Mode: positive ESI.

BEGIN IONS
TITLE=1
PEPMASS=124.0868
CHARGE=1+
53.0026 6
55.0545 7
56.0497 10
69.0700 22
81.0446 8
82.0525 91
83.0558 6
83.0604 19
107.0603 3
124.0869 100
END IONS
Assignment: Composition C6H10N3+; not identified further. Confidence 0.99. RT 920 s.
Assigned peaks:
  124.0869: C6H10N3+ precursor
  83.0604: C4H7N2+ (C2H3N lost)
  81.0446: C4H5N2+ (C2H5N lost)
  69.0700: C5H9+ (CHN3 lost)
  56.0497: C3H6N+ (C3H4N2 lost)
  55.0545: C4H7+ (C2H3N3 lost)

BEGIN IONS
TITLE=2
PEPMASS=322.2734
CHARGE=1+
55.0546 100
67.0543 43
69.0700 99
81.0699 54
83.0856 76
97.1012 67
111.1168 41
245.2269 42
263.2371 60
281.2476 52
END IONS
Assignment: Composition C20H36NO2+; not identified further. Confidence 0.97. RT 919 s.
Assigned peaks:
  281.2476: C18H33O2+ (C2H3N lost)
  263.2371: C18H31O+ (C2H5NO lost)
  245.2269: C18H29+ (C2H7NO2 lost)
  111.1168: C8H15+
  97.1012: C7H13+
  83.0856: C6H11+
  81.0699: C6H9+
  69.0700: C5H9+
  67.0543: C5H7+
  55.0546: C4H7+

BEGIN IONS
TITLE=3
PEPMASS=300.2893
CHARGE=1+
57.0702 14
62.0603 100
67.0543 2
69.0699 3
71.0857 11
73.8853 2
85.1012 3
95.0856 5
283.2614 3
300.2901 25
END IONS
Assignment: Neutral formula C18H37NO2 ([M+H]+); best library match Palmitoylethanolamide, SMILES CCCCCCCCCCCCCCCC(=O)NCCO. Chain isomers are possible. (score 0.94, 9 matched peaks). RT 930 s.
Assigned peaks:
  300.2901: C18H38NO2+ precursor
  95.0856: C7H11+
  85.1012: C6H13+
  71.0857: C5H11+
  69.0699: C5H9+
  67.0543: C5H7+
  62.0603: C2H8NO+
  57.0702: C4H9+

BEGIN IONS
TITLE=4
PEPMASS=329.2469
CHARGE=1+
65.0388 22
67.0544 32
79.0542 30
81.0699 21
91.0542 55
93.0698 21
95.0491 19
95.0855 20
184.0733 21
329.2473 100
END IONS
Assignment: Tentative: FA 22:6 (C22H32O2, [M+H]+). RT 885 s.
Assigned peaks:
  329.2473: C22H33O2+ precursor
  95.0855: C7H11+
  95.0491: C6H7O+
  93.0698: C7H9+
  91.0542: C7H7+
  81.0699: C6H9+
  79.0542: C6H7+
  67.0544: C5H7+

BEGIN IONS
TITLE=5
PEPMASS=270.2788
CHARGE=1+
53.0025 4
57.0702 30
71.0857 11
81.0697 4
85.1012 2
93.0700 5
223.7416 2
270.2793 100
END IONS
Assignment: Composition C17H36NO+; not identified further. Confidence 1.00. RT 919 s.
Assigned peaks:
  270.2793: C17H36NO+ precursor
  93.0700: C7H9+ (C10H27NO lost)
  85.1012: C6H13+ (C11H23NO lost)
  81.0697: C6H9+ (C11H27NO lost)
  71.0857: C5H11+ (C12H25NO lost)
  57.0702: C4H9+

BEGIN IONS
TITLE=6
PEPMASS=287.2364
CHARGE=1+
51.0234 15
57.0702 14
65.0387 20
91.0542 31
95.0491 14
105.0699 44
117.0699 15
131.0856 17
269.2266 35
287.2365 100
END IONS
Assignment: Composition C20H31O+; not identified further. Confidence 1.00. RT 901 s.
Assigned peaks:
  287.2365: C20H31O+ precursor
  269.2266: C20H29+ (H2O lost)
  131.0856: C10H11+ (C10H20O lost)
  117.0699: C9H9+ (C11H22O lost)
  105.0699: C8H9+ (C12H22O lost)
  95.0491: C6H7O+ (C14H24 lost)
  91.0542: C7H7+ (C13H24O lost)
  65.0387: C5H5+
  57.0702: C4H9+
  51.0234: C4H3+

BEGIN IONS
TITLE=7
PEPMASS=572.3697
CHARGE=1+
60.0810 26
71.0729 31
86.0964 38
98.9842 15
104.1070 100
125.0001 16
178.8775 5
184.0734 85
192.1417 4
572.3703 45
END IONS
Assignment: lysophosphatidylcholine; LPC 22:4; C30H54NO7P; [M+H]+. The chain is known only by its carbons and double bonds. RT 872 s.
Assigned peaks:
  572.3703: C30H55NO7P+ precursor
  184.0734: C5H15NO4P+
  125.0001: C2H6O4P+
  104.1070: C5H14NO+
  98.9842: H4O4P+
  86.0964: C5H12N+
  60.0810: C3H10N+

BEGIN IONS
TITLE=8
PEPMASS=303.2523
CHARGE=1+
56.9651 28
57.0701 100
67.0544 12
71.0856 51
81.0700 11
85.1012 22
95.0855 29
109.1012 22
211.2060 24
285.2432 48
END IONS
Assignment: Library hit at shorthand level: MG 14:0 | C17H34O4 | [M+H]+. Branching and the place of the chain on the backbone are not determined. RT 852 s.
Assigned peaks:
  285.2432: C17H33O3+ (H2O lost)
  211.2060: C14H27O+ (C3H8O3 lost)
  109.1012: C8H13+ (C9H22O4 lost)
  95.0855: C7H11+
  85.1012: C6H13+
  81.0700: C6H9+
  71.0856: C5H11+
  67.0544: C5H7+
  57.0701: C4H9+

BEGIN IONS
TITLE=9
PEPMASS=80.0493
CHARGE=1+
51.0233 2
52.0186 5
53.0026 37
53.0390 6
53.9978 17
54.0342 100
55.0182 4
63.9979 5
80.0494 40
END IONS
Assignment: Composition C5H6N+; not identified further. Confidence 0.99. RT 902 s.
Assigned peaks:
  80.0494: C5H6N+ precursor
  54.0342: C3H4N+ (C2H2 lost)
  53.0390: C4H5+ (HCN lost)
  52.0186: C3H2N+ (C2H4 lost)

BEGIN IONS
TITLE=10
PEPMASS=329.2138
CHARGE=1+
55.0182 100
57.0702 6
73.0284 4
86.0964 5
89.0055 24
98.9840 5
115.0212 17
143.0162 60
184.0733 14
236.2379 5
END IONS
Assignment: Composition C18H33O3S+; not identified further. Another ion of the same compound would help confirm this. Confidence 0.96. RT 891 s.
Assigned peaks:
  143.0162: C6H7O2S+ (C12H26O lost)
  115.0212: C5H7OS+
  89.0055: C3H5OS+
  73.0284: C3H5O2+
  57.0702: C4H9+
  55.0182: C3H3O+

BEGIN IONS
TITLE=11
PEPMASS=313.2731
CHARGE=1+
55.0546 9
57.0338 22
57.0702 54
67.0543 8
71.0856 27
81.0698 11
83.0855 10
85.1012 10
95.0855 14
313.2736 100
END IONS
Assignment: Composition C19H37O3+; not identified further. Likely class: Glycerolipids. Confidence 1.00. RT 922 s.
Assigned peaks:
  313.2736: C19H37O3+ precursor
  95.0855: C7H11+
  85.1012: C6H13+
  83.0855: C6H11+
  81.0698: C6H9+
  71.0856: C5H11+
  67.0543: C5H7+
  57.0702: C4H9+
  57.0338: C3H5O+
  55.0546: C4H7+

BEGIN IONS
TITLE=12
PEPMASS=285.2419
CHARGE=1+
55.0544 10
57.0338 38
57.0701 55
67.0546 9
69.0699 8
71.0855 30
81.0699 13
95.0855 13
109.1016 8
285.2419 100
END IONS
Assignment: Composition C17H33O3+; not identified further. Confidence 1.00. RT 854 s.
Assigned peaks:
  285.2419: C17H33O3+ precursor
  109.1016: C8H13+ (C9H20O3 lost)
  95.0855: C7H11+ (C10H22O3 lost)
  81.0699: C6H9+
  71.0855: C5H11+
  69.0699: C5H9+
  67.0546: C5H7+
  57.0701: C4H9+
  57.0338: C3H5O+
  55.0544: C4H7+

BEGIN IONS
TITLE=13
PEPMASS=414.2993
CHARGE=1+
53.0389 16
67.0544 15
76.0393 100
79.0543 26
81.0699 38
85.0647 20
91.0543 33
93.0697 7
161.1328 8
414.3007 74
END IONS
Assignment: Composition C26H40NO3+; not identified further. Confidence 1.00. RT 925 s.
Assigned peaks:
  414.3007: C26H40NO3+ precursor
  161.1328: C12H17+
  93.0697: C7H9+
  91.0543: C7H7+
  85.0647: C5H9O+
  81.0699: C6H9+
  79.0543: C6H7+
  76.0393: C2H6NO2+
  67.0544: C5H7+
  53.0389: C4H5+

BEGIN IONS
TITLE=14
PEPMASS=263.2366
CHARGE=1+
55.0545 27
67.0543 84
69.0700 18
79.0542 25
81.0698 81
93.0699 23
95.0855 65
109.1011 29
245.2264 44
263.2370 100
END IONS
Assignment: Composition C18H31O+; not identified further. Confidence 1.00. RT 918 s.
Assigned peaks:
  263.2370: C18H31O+ precursor
  245.2264: C18H29+ (H2O lost)
  109.1011: C8H13+ (C10H18O lost)
  95.0855: C7H11+ (C11H20O lost)
  93.0699: C7H9+ (C11H22O lost)
  81.0698: C6H9+ (C12H22O lost)
  79.0542: C6H7+ (C12H24O lost)
  69.0700: C5H9+ (C13H22O lost)
  67.0543: C5H7+ (C13H24O lost)
  55.0545: C4H7+

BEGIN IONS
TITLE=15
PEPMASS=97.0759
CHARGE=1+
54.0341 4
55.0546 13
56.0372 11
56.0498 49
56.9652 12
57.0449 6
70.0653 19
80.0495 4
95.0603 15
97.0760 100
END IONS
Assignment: Composition C5H9N2+; not identified further. Confidence 1.00. RT 913 s.
Assigned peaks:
  97.0760: C5H9N2+ precursor
  80.0495: C5H6N+ (NH3 lost)
  70.0653: C4H8N+ (HCN lost)
  57.0449: C2H5N2+ (C3H4 lost)
  56.0498: C3H6N+ (C2H3N lost)
  55.0546: C4H7+ (CH2N2 lost)
  54.0341: C3H4N+ (C2H5N lost)

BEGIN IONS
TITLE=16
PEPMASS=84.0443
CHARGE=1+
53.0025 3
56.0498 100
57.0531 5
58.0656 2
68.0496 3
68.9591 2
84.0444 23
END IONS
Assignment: Composition C4H6NO+; not identified further. Confidence 1.00. RT 910 s.
Assigned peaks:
  84.0444: C4H6NO+ precursor
  56.0498: C3H6N+ (CO lost)

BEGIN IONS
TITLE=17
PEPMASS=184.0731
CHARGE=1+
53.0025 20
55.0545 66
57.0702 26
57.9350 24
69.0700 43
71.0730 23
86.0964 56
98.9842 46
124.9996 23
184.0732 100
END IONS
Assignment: Composition C5H15NO4P+; not identified further. Confidence 0.98. RT 842 s.
Ranked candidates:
  Phosphocholine, C[N+](C)(C)CCOP(=O)([O-])O as [M]+, p=10%
  trimethyl(1-phosphonooxyethyl)azanium, CC(OP(=O)(O)O)[N+](C)(C)C as [M]+, p=4%
  none of these, p=86%
Assigned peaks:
  184.0732: C5H15NO4P+ precursor
  124.9996: C2H6O4P+ (C3H9N lost)
  98.9842: H4O4P+ (C5H11N lost)
  86.0964: C5H12N+ (H3PO4 lost)
  69.0700: C5H9+ (H6NO4P lost)
  57.0702: C4H9+ (CH6NO4P lost)
  55.0545: C4H7+ (CH8NO4P lost)
  53.0025: C3HO+ (C2H14NO3P lost)

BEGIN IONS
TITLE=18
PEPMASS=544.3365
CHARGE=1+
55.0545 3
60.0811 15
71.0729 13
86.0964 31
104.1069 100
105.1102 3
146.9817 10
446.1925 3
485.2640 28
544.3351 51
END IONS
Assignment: Likely formula C26H52NO7P ([M+Na]+, ion C26H52NNaO7P+). Confidence 0.97. RT 899 s.
Assigned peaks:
  544.3351: C26H52NNaO7P+ precursor
  485.2640: C23H43NaO7P+ (C3H9N lost)
  146.9817: C2H5NaO4P+
  104.1069: C5H14NO+
  86.0964: C5H12N+
  60.0811: C3H10N+

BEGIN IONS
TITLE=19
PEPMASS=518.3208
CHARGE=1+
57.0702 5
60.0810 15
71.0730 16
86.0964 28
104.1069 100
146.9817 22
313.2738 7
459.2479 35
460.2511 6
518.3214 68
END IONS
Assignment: [M+Na]+ of LPC 16:0, C24H50NO7P; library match, given at the level the spectrum supports. Branching and the place of the chain on the backbone are not determined. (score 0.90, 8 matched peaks). RT 870 s.
Assigned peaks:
  518.3214: C24H50NNaO7P+ precursor
  459.2479: C21H41NaO7P+ (C3H9N lost)
  313.2738: C19H37O3+
  146.9817: C2H5NaO4P+
  104.1069: C5H14NO+
  86.0964: C5H12N+
  60.0810: C3H10N+
  57.0702: C4H9+

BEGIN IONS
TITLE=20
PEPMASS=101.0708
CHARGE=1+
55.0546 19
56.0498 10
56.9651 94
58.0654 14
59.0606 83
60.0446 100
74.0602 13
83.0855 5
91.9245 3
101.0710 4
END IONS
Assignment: Composition C4H9N2O+; not identified further. Confidence 0.95. RT 912 s.
Assigned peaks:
  101.0710: C4H9N2O+ precursor
  74.0602: C3H8NO+ (HCN lost)
  60.0446: C2H6NO+ (C2H3N lost)
  59.0606: C2H7N2+ (C2H2O lost)
  58.0654: C3H8N+ (HNCO lost)
  56.0498: C3H6N+ (CH3NO lost)

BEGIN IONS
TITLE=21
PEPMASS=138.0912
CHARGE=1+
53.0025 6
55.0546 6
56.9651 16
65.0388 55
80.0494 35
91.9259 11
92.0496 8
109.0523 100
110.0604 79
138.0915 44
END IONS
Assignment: Likely formula C8H11NO ([M+H]+, ion C8H12NO+). Confidence 0.98. RT 907 s.
Ranked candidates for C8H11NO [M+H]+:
  o-phenetidine, CCOc1ccccc1N, p=50%
  p-phenetidine, CCOc1ccc(N)cc1, p=11%
  none of these, p=39%
Assigned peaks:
  138.0915: C8H12NO+ precursor
  110.0604: C6H8NO+ (C2H4 lost)
  109.0523: C6H7NO+•
  92.0496: C6H6N+ (C2H6O lost)
  80.0494: C5H6N+ (C3H6O lost)
  65.0388: C5H5+ (C3H7NO lost)
  55.0546: C4H7+ (C4H5NO lost)
  53.0025: C3HO+ (C5H11N lost)

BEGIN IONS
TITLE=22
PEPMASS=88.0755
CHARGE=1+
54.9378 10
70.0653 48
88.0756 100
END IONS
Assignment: Likely formula C4H9NO ([M+H]+, ion C4H10NO+). Confidence 0.95. RT 881 s.
Ranked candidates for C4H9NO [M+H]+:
  Morpholine, C1COCCN1, p=25%
  2-(1-Aziridinyl)ethanol, OCCN1CC1, p=8%
  3-aminobutan-2-one, CC(=O)C(C)N, p=3%
  none of these, p=64%
Assigned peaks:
  88.0756: C4H10NO+ precursor
  70.0653: C4H8N+ (H2O lost)

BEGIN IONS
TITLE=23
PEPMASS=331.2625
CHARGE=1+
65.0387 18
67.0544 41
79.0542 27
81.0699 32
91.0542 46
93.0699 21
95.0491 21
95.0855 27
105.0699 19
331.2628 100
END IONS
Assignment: Composition C22H35O2+; not identified further. Confidence 1.00. RT 910 s.
Assigned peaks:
  331.2628: C22H35O2+ precursor
  105.0699: C8H9+
  95.0855: C7H11+
  95.0491: C6H7O+
  93.0699: C7H9+
  91.0542: C7H7+
  81.0699: C6H9+
  79.0542: C6H7+
  67.0544: C5H7+
  65.0387: C5H5+

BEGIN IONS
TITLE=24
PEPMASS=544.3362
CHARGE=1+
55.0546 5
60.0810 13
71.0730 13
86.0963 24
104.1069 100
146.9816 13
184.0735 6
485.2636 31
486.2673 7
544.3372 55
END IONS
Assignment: Level 3: C26H52NO7P | [M+Na]+ | LPC 18:1 or isomer. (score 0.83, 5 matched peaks). RT 926 s.
Assigned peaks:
  544.3372: C26H52NNaO7P+ precursor
  485.2636: C23H43NaO7P+ (C3H9N lost)
  146.9816: C2H5NaO4P+
  104.1069: C5H14NO+
  86.0963: C5H12N+

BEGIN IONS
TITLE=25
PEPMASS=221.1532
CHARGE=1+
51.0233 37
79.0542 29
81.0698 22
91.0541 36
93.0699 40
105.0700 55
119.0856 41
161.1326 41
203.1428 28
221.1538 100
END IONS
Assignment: Composition C14H21O2+; not identified further. Confidence 1.00. RT 902 s.
Assigned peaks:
  221.1538: C14H21O2+ precursor
  203.1428: C14H19O+ (H2O lost)
  161.1326: C12H17+ (C2H4O2 lost)
  119.0856: C9H11+ (C5H10O2 lost)
  105.0700: C8H9+ (C6H12O2 lost)
  93.0699: C7H9+ (C7H12O2 lost)
  91.0541: C7H7+ (C7H14O2 lost)
  81.0698: C6H9+ (C8H12O2 lost)
  79.0542: C6H7+ (C8H14O2 lost)
  51.0233: C4H3+ (C10H18O2 lost)

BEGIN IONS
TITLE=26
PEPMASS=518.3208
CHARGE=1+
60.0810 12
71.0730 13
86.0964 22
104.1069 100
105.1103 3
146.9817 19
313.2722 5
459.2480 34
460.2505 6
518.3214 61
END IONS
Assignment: [M+Na]+ of LPC 16:0, C24H50NO7P; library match, given at the level the spectrum supports. The spectrum gives chain length, not branching or attachment site. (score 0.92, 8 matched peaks). RT 893 s.
Assigned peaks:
  518.3214: C24H50NNaO7P+ precursor
  459.2480: C21H41NaO7P+ (C3H9N lost)
  146.9817: C2H5NaO4P+
  104.1069: C5H14NO+
  86.0964: C5H12N+
  60.0810: C3H10N+

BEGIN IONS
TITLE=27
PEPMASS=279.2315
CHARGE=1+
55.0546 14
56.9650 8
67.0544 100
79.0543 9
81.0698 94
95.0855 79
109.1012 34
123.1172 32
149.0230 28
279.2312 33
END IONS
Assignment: Composition C18H31O2+; not identified further. Confidence 1.00. RT 872 s.
Assigned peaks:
  279.2312: C18H31O2+ precursor
  123.1172: C9H15+ (C9H16O2 lost)
  109.1012: C8H13+ (C10H18O2 lost)
  95.0855: C7H11+ (C11H20O2 lost)
  81.0698: C6H9+ (C12H22O2 lost)
  79.0543: C6H7+
  67.0544: C5H7+
  55.0546: C4H7+

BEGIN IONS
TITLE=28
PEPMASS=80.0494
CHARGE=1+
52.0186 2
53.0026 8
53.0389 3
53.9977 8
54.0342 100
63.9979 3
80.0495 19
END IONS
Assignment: Composition C5H6N+; not identified further. Confidence 0.99. RT 926 s.
Assigned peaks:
  80.0495: C5H6N+ precursor
  54.0342: C3H4N+ (C2H2 lost)

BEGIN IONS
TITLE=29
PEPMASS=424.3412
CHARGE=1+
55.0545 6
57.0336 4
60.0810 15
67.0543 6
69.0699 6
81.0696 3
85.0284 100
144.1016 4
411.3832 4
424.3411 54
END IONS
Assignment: Composition C25H46NO4+; not identified further. Confidence 1.00. RT 904 s.
Assigned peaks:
  424.3411: C25H46NO4+ precursor
  85.0284: C4H5O2+
  69.0699: C5H9+
  67.0543: C5H7+
  60.0810: C3H10N+
  55.0545: C4H7+

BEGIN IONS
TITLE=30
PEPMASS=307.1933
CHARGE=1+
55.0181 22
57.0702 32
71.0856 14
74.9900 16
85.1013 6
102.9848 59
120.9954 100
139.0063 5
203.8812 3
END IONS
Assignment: Likely formula C15H30O4S ([M+H]+, ion C15H31O4S+). Confidence 0.99. RT 837 s.
Ranked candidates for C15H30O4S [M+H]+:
  3-dodecylsulfonylpropanoic acid, CCCCCCCCCCCCS(=O)(=O)CCC(=O)O, p=16%
  none of these, p=84%
Assigned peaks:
  139.0063: C3H7O4S+ (C12H24 lost)
  120.9954: C3H5O3S+ (C12H26O lost)
  102.9848: C3H3O2S+
  85.1013: C6H13+
  74.9900: C2H3OS+
  71.0856: C5H11+
  57.0702: C4H9+
  55.0181: C3H3O+

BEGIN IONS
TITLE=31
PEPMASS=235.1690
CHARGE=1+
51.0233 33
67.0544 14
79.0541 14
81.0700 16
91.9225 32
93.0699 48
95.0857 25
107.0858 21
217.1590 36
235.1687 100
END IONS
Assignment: Composition C15H23O2+; not identified further. Confidence 1.00. RT 903 s.
Assigned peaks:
  235.1687: C15H23O2+ precursor
  217.1590: C15H21O+ (H2O lost)
  107.0858: C8H11+ (C7H12O2 lost)
  95.0857: C7H11+ (C8H12O2 lost)
  93.0699: C7H9+ (C8H14O2 lost)
  81.0700: C6H9+ (C9H14O2 lost)
  79.0541: C6H7+ (C9H16O2 lost)
  67.0544: C5H7+ (C10H16O2 lost)
  51.0233: C4H3+ (C11H20O2 lost)

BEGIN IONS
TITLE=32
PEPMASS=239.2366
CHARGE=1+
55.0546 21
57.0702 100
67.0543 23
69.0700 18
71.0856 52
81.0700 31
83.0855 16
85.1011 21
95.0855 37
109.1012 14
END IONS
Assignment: Composition C16H31O+; not identified further. Confidence 1.00. RT 923 s.
Assigned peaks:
  109.1012: C8H13+ (C8H18O lost)
  95.0855: C7H11+ (C9H20O lost)
  85.1011: C6H13+ (C10H18O lost)
  83.0855: C6H11+ (C10H20O lost)
  81.0700: C6H9+ (C10H22O lost)
  71.0856: C5H11+ (C11H20O lost)
  69.0700: C5H9+ (C11H22O lost)
  67.0543: C5H7+ (C11H24O lost)
  57.0702: C4H9+ (C12H22O lost)
  55.0546: C4H7+ (C12H24O lost)

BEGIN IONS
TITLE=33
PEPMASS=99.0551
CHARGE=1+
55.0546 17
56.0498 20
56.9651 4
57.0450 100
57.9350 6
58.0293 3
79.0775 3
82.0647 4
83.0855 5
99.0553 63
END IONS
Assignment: Likely formula C4H6N2O ([M+H]+, ion C4H7N2O+). Confidence 0.91. RT 924 s.
Ranked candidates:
  N-cyano-N-methylacetamide, CC(=O)N(C)C#N as [M+H]+, p=6%
  CC(=O)NNC(C)=O as [M+H-H2O]+, p=6%
  none of these, p=88%
Assigned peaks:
  99.0553: C4H7N2O+ precursor
  57.0450: C2H5N2+ (C2H2O lost)
  56.0498: C3H6N+ (HNCO lost)

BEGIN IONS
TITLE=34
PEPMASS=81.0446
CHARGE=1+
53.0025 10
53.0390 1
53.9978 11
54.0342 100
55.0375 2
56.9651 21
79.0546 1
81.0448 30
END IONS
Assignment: Composition C4H5N2+; not identified further. May be an in-source fragment. Confidence 0.98. RT 914 s.
Assigned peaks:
  81.0448: C4H5N2+ precursor
  54.0342: C3H4N+ (HCN lost)

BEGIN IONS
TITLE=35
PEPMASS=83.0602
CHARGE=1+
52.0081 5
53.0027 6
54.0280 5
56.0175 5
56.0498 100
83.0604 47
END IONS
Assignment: Likely formula C4H6N2 ([M+H]+, ion C4H7N2+). Likely class: Azoles. Confidence 0.99. RT 881 s.
Ranked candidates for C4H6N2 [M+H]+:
  Fomepizole, Cc1cn[nH]c1, p=47%
  1-Methylimidazole, Cn1ccnc1, p=9%
  4-methylimidazole, Cc1cnc[nH]1, p=5%
  none of these, p=39%
Assigned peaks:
  83.0604: C4H7N2+ precursor
  56.0498: C3H6N+ (HCN lost)

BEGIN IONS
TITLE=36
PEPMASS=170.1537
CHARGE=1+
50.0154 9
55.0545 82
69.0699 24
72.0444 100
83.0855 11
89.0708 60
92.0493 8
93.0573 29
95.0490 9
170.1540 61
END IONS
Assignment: Composition C10H20NO+; not identified further. Confidence 1.00. RT 860 s.
Assigned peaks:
  170.1540: C10H20NO+ precursor
  83.0855: C6H11+ (C4H9NO lost)
  72.0444: C3H6NO+ (C7H14 lost)
  69.0699: C5H9+ (C5H11NO lost)
  55.0545: C4H7+ (C6H13NO lost)

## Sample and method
Organism: Homo sapiens
Mass spectrometer: Q Exactive
Study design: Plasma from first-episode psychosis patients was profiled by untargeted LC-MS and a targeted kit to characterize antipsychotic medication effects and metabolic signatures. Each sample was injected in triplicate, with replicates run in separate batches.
Material: plasma
Clinical group: first episode psychosis
Title: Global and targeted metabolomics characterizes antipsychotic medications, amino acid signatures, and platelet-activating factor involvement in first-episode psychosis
